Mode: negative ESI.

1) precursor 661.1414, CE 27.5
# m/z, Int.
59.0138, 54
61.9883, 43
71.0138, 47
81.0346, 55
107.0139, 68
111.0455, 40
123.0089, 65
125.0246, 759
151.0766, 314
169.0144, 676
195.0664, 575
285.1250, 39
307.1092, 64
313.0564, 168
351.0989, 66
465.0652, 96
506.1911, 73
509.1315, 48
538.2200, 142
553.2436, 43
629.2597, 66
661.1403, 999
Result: Likely formula C30H30O17 ([M-H]-, ion C30H29O17-). (p = 0.98).
Annotated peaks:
  661.1403 precursor
  509.1315 C23H25O13- (loss of C7H4O4)
  313.0564 C13H13O9-
  195.0664 C10H11O4-
  169.0144 C7H5O5-
  151.0766 C9H11O2-
  125.0246 C6H5O3-
  111.0455 C6H7O2-
  81.0346 C5H5O-
  71.0138 C3H3O2-
  59.0138 C2H3O2-

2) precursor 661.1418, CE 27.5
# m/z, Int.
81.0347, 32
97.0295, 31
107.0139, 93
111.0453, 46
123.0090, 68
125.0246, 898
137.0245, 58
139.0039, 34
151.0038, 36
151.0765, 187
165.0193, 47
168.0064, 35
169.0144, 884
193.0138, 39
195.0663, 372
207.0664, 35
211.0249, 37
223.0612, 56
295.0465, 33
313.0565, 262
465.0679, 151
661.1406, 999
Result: Likely formula C30H30O17 ([M-H]-, ion C30H29O17-). (p = 0.98).
Annotated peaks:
  661.1406 precursor
  465.0679 C20H17O13- (loss of C10H12O4)
  313.0565 C13H13O9-
  223.0612 C11H11O5-
  211.0249 C9H7O6-
  195.0663 C10H11O4-
  193.0138 C9H5O5-
  169.0144 C7H5O5-
  165.0193 C8H5O4-
  151.0765 C9H11O2-
  137.0245 C7H5O3-
  125.0246 C6H5O3-
  111.0453 C6H7O2-

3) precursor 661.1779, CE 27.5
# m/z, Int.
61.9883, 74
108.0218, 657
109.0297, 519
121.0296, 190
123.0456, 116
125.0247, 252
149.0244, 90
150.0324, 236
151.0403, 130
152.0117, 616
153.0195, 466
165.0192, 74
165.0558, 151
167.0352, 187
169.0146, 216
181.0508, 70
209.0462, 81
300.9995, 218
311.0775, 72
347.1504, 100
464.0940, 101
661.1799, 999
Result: The ion is C31H33O16-. (p = 0.99).
Annotated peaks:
  661.1799 precursor
  347.1504 C19H23O6-
  311.0775 C14H15O8-
  209.0462 C10H9O5-
  181.0508 C9H9O4-
  169.0146 C7H5O5-
  167.0352 C8H7O4-
  165.0558 C9H9O3-
  165.0192 C8H5O4-
  153.0195 C7H5O4-
  152.0117 C7H4O4-•
  151.0403 C8H7O3-
  150.0324 C8H6O3-•
  149.0244 C8H5O3-
  125.0247 C6H5O3-
  123.0456 C7H7O2-
  121.0296 C7H5O2-
  109.0297 C6H5O2-
  108.0218 C6H4O2-•

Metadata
Organism listed for the study: Callistemon rigidus
MS platform: Q Exactive
Project: Reference metabolome of Callistemon rigidus, several tissues, redundant spectra removed
